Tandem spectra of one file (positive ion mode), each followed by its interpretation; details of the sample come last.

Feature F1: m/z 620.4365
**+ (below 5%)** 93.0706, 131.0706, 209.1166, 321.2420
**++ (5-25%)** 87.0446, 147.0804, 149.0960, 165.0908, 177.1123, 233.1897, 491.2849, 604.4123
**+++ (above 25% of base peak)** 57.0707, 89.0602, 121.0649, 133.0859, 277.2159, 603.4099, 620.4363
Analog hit: Nonoxynol-9 | CCCCCCCCCc1ccc(OCCOCCOCCOCCOCCOCCOCCOCCOCCO)cc1 | [M+NH4]+ | delta -14.0157 | -CH2. Likely C32H58O10, observed as [M+NH4]+. Reads as one CH2 fewer (demethylated form or lower homolog). Treat the relationship as a lead only. tR 169 s.
Peak formulas, by exact mass: 57.0707: C4H9+; 87.0446: C4H7O2+; 89.0602: C4H9O2+; 93.0706: C7H9+; 121.0649: C8H9O+; 131.0706: C6H11O3+; 133.0859: C6H13O3+; 147.0804: C10H11O+; 149.0960: C10H13O+; 165.0908: C10H13O2+; 177.1123: C8H17O4+; 491.2849: C24H43O10+ loss of C8H19N; 603.4099: C32H59O10+ loss of NH3; 620.4363: C32H62NO10+ precursor

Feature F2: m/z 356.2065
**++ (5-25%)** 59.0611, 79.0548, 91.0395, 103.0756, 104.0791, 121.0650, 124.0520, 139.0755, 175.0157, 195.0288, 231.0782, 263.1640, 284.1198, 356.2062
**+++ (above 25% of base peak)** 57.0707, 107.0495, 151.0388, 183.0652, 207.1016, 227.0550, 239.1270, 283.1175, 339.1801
Ion C18H30NO6+, likely [M+NH4]+ of C18H26O6; structure open. Confidence 0.96. tR 172 s.
Peak formulas, by exact mass: 57.0707: C4H9+; 79.0548: C6H7+; 91.0395: C3H7O3+; 103.0756: C5H11O2+; 107.0495: C7H7O+; 121.0650: C8H9O+; 124.0520: C7H8O2+•; 139.0755: C8H11O2+; 151.0388: C8H7O3+; 183.0652: C9H11O4+ loss of C9H19NO2; 195.0288: C9H7O5+ loss of C9H23NO; 207.1016: C12H15O3+ loss of C6H15NO3; 227.0550: C10H11O6+ loss of C8H19N; 263.1640: C16H23O3+ loss of C2H7NO3; 283.1175: C14H19O6+ loss of C4H11N; 339.1801: C18H27O6+ loss of NH3; 356.2062: C18H30NO6+ precursor

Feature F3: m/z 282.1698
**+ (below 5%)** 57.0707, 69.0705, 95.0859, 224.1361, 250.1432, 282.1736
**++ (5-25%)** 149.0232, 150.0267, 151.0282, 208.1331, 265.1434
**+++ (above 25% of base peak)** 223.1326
Composition C15H24NO4+; not identified further. Confidence 0.99. tR 176 s.
Peak formulas, by exact mass: 57.0707: C4H9+; 149.0232: C8H5O3+ loss of C7H19NO; 208.1331: C12H18NO2+ loss of C3H6O2; 223.1326: C13H19O3+ loss of C2H5NO; 265.1434: C15H21O4+ loss of NH3; 282.1736: C15H24NO4+ precursor

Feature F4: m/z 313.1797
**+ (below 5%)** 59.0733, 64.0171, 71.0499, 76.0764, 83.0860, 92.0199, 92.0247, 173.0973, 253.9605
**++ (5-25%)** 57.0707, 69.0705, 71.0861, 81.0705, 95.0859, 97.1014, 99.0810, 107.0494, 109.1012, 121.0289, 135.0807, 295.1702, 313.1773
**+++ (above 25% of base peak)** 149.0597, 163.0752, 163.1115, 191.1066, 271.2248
Composition C20H25O3+; not identified further. Confidence 1.00. tR 178 s.
Peak formulas, by exact mass: 57.0707: C4H9+; 69.0705: C5H9+; 71.0499: C4H7O+; 71.0861: C5H11+; 81.0705: C6H9+; 95.0859: C7H11+; 97.1014: C7H13+; 99.0810: C6H11O+; 107.0494: C7H7O+; 109.1012: C8H13+; 121.0289: C7H5O2+ loss of C13H20O; 135.0807: C9H11O+ loss of C11H14O2; 149.0597: C9H9O2+ loss of C11H16O; 163.0752: C10H11O2+ loss of C10H14O; 163.1115: C11H15O+ loss of C9H10O2; 173.0973: C12H13O+ loss of C8H12O2; 191.1066: C12H15O2+ loss of C8H10O; 295.1702: C20H23O2+ loss of H2O; 313.1773: C20H25O3+ precursor

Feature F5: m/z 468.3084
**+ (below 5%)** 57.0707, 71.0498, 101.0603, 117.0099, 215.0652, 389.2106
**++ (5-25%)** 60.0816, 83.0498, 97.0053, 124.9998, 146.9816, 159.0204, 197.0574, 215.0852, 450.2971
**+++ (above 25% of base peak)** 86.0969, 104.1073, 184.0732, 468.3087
Composition C22H47NO7P+; not identified further. Likely class: Glycerophospholipids. Confidence 1.00. tR 183 s.
Peak formulas, by exact mass: 60.0816: C3H10N+; 71.0498: C4H7O+; 83.0498: C5H7O+; 86.0969: C5H12N+; 97.0053: CH6O3P+; 104.1073: C5H14NO+; 124.9998: C2H6O4P+; 159.0204: C6H8O3P+; 184.0732: C5H15NO4P+; 197.0574: C6H14O5P+; 468.3087: C22H47NO7P+ precursor

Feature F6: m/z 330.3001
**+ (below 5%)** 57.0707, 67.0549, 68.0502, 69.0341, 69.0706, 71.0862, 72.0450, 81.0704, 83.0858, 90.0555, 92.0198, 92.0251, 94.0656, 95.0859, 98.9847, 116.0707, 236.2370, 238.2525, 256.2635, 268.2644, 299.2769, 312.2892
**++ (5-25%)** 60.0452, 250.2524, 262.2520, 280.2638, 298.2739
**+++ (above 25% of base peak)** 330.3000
Ion C19H40NO3+, likely [M+H]+ of C19H39NO3; structure open. Confidence 0.97. tR 184 s.
Peak formulas, by exact mass: 57.0707: C4H9+; 60.0452: C2H6NO+; 67.0549: C5H7+; 68.0502: C4H6N+; 69.0341: C4H5O+; 69.0706: C5H9+; 71.0862: C5H11+; 72.0450: C3H6NO+; 81.0704: C6H9+; 83.0858: C6H11+; 90.0555: C3H8NO2+; 94.0656: C6H8N+; 95.0859: C7H11+; 116.0707: C5H10NO2+; 236.2370: C16H30N+ loss of C3H10O3; 256.2635: C16H34NO+ loss of C3H6O2; 268.2644: C17H34NO+ loss of C2H6O2; 280.2638: C18H34NO+ loss of CH6O2; 298.2739: C18H36NO2+ loss of CH4O; 330.3000: C19H40NO3+ precursor

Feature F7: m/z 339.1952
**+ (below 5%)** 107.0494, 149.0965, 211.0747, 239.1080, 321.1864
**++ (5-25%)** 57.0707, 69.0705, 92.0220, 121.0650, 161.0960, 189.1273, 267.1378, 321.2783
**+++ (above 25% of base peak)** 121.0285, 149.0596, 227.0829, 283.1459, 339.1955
Composition C22H27O3+; not identified further. Confidence 0.98. tR 191 s.
Peak formulas, by exact mass: 57.0707: C4H9+; 69.0705: C5H9+; 107.0494: C7H7O+; 121.0285: C7H5O2+; 121.0650: C8H9O+; 149.0596: C9H9O2+ loss of C13H18O; 149.0965: C10H13O+ loss of C12H14O2; 161.0960: C11H13O+ loss of C11H14O2; 189.1273: C13H17O+ loss of C9H10O2; 239.1080: C16H15O2+ loss of C6H12O; 267.1378: C18H19O2+ loss of C4H8O; 321.1864: C22H25O2+ loss of H2O; 339.1955: C22H27O3+ precursor

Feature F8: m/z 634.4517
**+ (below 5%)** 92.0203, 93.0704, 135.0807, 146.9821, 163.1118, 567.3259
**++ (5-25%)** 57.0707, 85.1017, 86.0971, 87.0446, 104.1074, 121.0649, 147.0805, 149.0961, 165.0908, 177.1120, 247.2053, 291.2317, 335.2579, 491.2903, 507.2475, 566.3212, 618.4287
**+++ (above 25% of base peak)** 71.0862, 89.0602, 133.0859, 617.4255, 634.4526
Composition C33H64NO10+; not identified further. Confidence 1.00. tR 192 s.
Peak formulas, by exact mass: 57.0707: C4H9+; 71.0862: C5H11+; 85.1017: C6H13+; 87.0446: C4H7O2+; 89.0602: C4H9O2+; 93.0704: C7H9+; 121.0649: C8H9O+; 133.0859: C6H13O3+; 135.0807: C9H11O+; 147.0805: C10H11O+; 149.0961: C10H13O+; 163.1118: C11H15O+; 165.0908: C10H13O2+; 177.1120: C8H17O4+; 291.2317: C19H31O2+; 335.2579: C21H35O3+; 617.4255: C33H61O10+ loss of NH3; 634.4526: C33H64NO10+ precursor

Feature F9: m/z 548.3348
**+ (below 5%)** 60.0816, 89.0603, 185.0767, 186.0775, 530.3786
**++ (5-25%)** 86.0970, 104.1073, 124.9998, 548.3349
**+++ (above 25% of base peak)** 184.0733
Composition C27H51NO8P+; not identified further. Confidence 0.94. tR 195 s.
Peak formulas, by exact mass: 86.0970: C5H12N+; 104.1073: C5H14NO+; 124.9998: C2H6O4P+; 184.0733: C5H15NO4P+; 548.3349: C27H51NO8P+ precursor

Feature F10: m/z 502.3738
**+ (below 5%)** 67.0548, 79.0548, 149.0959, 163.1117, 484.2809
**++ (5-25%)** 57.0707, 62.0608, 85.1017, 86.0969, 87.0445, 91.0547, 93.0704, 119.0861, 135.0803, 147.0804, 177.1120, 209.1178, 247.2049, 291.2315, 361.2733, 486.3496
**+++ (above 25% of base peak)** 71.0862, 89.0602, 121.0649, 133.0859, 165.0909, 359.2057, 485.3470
Composition C27H52NO7+; not identified further. Likely class: Benzene and substituted derivatives. Confidence 1.00. tR 203 s.
Peak formulas, by exact mass: 57.0707: C4H9+; 67.0548: C5H7+; 71.0862: C5H11+; 79.0548: C6H7+; 85.1017: C6H13+; 87.0445: C4H7O2+; 91.0547: C7H7+; 93.0704: C7H9+; 119.0861: C9H11+; 121.0649: C8H9O+; 135.0803: C9H11O+; 147.0804: C10H11O+; 149.0959: C10H13O+; 163.1117: C11H15O+; 165.0909: C10H13O2+; 209.1178: C12H17O3+; 485.3470: C27H49O7+ loss of NH3

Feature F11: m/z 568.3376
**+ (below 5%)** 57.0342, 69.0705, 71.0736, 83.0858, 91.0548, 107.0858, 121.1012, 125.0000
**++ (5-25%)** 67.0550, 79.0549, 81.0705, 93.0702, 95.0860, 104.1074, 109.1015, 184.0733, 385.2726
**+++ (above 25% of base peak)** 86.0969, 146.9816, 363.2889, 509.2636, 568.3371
Lipid LPC 20:3 (C28H52NO7P, [M+Na]+); chains and positions are not fixed. Confidence 0.90. tR 204 s.
Peak formulas, by exact mass: 67.0550: C5H7+; 69.0705: C5H9+; 79.0549: C6H7+; 81.0705: C6H9+; 86.0969: C5H12N+; 93.0702: C7H9+; 95.0860: C7H11+; 104.1074: C5H14NO+; 109.1015: C8H13+; 121.1012: C9H13+; 146.9816: C2H5NaO4P+; 363.2889: C21H40NaO3+; 509.2636: C25H43NaO7P+ loss of C3H9N; 568.3371: C28H52NNaO7P+ precursor

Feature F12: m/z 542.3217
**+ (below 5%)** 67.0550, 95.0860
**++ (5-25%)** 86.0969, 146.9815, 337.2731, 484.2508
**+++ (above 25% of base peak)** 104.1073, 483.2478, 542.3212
Composition C26H50NNaO7P+; not identified further. Likely class: Glycerophospholipids. Confidence 0.99. tR 206 s.
Peak formulas, by exact mass: 86.0969: C5H12N+; 104.1073: C5H14NO+; 146.9815: C2H5NaO4P+; 337.2731: C19H38NaO3+; 542.3212: C26H50NNaO7P+ precursor

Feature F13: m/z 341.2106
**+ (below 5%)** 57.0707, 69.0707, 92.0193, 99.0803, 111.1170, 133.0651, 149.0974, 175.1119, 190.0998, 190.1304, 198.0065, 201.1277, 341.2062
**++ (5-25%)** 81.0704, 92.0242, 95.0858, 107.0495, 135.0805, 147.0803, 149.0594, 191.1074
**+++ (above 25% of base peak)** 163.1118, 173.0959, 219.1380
Ion C22H29O3+, likely [M+H]+ of C22H28O3; structure open. Confidence 0.96. tR 208 s.
Peak formulas, by exact mass: 69.0707: C5H9+; 81.0704: C6H9+; 95.0858: C7H11+; 107.0495: C7H7O+; 111.1170: C8H15+; 135.0805: C9H11O+; 147.0803: C10H11O+ loss of C12H18O2; 149.0594: C9H9O2+ loss of C13H20O; 163.1118: C11H15O+ loss of C11H14O2; 173.0959: C12H13O+ loss of C10H16O2; 191.1074: C12H15O2+ loss of C10H14O; 201.1277: C14H17O+ loss of C8H12O2; 219.1380: C14H19O2+ loss of C8H10O

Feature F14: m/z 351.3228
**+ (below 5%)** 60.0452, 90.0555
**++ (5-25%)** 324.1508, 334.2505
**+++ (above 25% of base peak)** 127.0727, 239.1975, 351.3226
Ion C19H39N6+, likely [M+H]+ of C19H38N6; structure open. Likely class: Triazines. Confidence 0.91. tR 212 s.
Structure candidates for C19H38N6 [M+H]+, most likely first: CC(C)(C)CC(C)(C)Nc1nc(N)nc(NC(C)(C)CC(C)(C)C)n1 (in silico) 0.18; CCC(C)(C)C(C)(C)N(c1nc(N)nc(N)n1)C(C)(C)C(C)(C)CC 0.03; something else 0.79

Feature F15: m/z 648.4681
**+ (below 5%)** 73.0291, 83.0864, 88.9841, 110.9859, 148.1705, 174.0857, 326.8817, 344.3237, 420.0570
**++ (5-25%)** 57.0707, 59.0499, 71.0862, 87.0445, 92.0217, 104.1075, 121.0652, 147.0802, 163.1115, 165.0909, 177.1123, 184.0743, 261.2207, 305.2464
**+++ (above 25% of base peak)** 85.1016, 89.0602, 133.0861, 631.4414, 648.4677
Composition C34H66NO10+; not identified further. Likely class: Phenol ethers. Confidence 0.97. tR 213 s.
Peak formulas, by exact mass: 57.0707: C4H9+; 59.0499: C3H7O+; 71.0862: C5H11+; 73.0291: C3H5O2+; 85.1016: C6H13+; 87.0445: C4H7O2+; 121.0652: C8H9O+; 147.0802: C10H11O+; 163.1115: C11H15O+; 165.0909: C10H13O2+; 631.4414: C34H63O10+ loss of NH3; 648.4677: C34H66NO10+ precursor

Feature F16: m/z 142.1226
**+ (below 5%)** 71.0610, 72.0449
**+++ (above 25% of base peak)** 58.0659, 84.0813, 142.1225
Composition C8H16NO+; not identified further. Confidence 1.00. tR 222 s.
Peak formulas, by exact mass: 58.0659: C3H8N+ loss of C5H8O; 84.0813: C5H10N+ loss of C3H6O; 142.1225: C8H16NO+ precursor

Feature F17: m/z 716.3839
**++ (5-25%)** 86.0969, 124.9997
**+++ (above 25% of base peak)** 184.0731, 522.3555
No annotation. tR 231 s.

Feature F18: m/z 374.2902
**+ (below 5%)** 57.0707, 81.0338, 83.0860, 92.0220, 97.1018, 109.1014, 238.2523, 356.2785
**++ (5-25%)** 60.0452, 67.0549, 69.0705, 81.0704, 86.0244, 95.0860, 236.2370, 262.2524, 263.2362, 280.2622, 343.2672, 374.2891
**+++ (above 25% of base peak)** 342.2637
Ion C20H40NO5+, likely [M+H]+ of C20H39NO5; structure open. Confidence 0.99. tR 239 s.
Peak formulas, by exact mass: 60.0452: C2H6NO+; 67.0549: C5H7+; 69.0705: C5H9+; 81.0704: C6H9+; 83.0860: C6H11+; 86.0244: C3H4NO2+; 95.0860: C7H11+; 109.1014: C8H13+; 236.2370: C16H30N+ loss of C4H10O5; 342.2637: C19H36NO4+ loss of CH4O; 374.2891: C20H40NO5+ precursor

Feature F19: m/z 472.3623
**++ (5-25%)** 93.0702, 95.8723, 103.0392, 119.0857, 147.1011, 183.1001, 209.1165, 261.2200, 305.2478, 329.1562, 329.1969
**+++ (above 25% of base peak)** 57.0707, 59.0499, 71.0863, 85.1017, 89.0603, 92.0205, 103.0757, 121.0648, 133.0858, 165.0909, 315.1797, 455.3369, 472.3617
Ion C26H50NO6+, likely [M+NH4]+ of C26H46O6; structure open. Likely class: Benzene and substituted derivatives. Confidence 0.96. tR 245 s.
Structure candidates for C26H46O6 [M+NH4]+, most likely first: CCCCCCCC(C)(C)c1ccc(OCCOCCOCCOCCOCCO)cc1 (in silico) 0.07; CCCCCCCCCCc1ccc(OCCOCCOCCOCCOCCO)cc1 (in silico) 0.06; something else 0.87
Peak formulas, by exact mass: 57.0707: C4H9+; 59.0499: C3H7O+; 71.0863: C5H11+; 85.1017: C6H13+; 93.0702: C7H9+; 103.0392: C4H7O3+; 103.0757: C5H11O2+; 119.0857: C9H11+; 121.0648: C8H9O+; 147.1011: C7H15O3+; 165.0909: C10H13O2+; 329.1969: C17H29O6+ loss of C9H21N; 455.3369: C26H47O6+ loss of NH3; 472.3617: C26H50NO6+ precursor

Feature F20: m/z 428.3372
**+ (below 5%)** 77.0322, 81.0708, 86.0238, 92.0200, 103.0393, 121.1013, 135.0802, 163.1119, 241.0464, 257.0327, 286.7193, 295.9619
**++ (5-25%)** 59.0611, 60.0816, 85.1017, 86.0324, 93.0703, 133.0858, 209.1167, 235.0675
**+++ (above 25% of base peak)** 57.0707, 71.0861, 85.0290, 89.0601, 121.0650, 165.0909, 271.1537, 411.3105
Lipid: CAR 17:1;O (C24H45NO5, [M+H]+). tR 248 s.
Peak formulas, by exact mass: 57.0707: C4H9+; 60.0816: C3H10N+; 71.0861: C5H11+; 85.0290: C4H5O2+; 85.1017: C6H13+; 93.0703: C7H9+; 121.0650: C8H9O+; 121.1013: C9H13+; 135.0802: C9H11O+; 165.0909: C10H13O2+; 411.3105: C24H43O5+ loss of NH3

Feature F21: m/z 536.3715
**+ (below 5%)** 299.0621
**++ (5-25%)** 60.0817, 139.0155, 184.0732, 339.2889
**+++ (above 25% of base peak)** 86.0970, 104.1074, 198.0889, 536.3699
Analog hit: LPC 18:1 | [M]+ | delta +14.0157 | +CH2. That gives C27H55NO7P+. Reads as one more CH2 (methylated form or homolog). The scaffold is a hypothesis. tR 257 s.
Peak formulas, by exact mass: 60.0817: C3H10N+; 86.0970: C5H12N+; 104.1074: C5H14NO+; 139.0155: C3H8O4P+; 184.0732: C5H15NO4P+; 198.0889: C6H17NO4P+; 536.3699: C27H55NO7P+ precursor

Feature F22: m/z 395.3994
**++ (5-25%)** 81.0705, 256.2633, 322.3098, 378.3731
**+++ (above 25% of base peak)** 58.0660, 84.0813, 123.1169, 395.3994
Composition C25H51N2O+; not identified further. Likely class: Fatty Acyls. Confidence 1.00. tR 261 s.
Peak formulas, by exact mass: 58.0660: C3H8N+; 81.0705: C6H9+; 84.0813: C5H10N+; 123.1169: C9H15+; 256.2633: C16H34NO+ loss of C9H17N; 378.3731: C25H48NO+ loss of NH3; 395.3994: C25H51N2O+ precursor

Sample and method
Sample origin: Homo sapiens
Instrument: Q-Exactive MS
Study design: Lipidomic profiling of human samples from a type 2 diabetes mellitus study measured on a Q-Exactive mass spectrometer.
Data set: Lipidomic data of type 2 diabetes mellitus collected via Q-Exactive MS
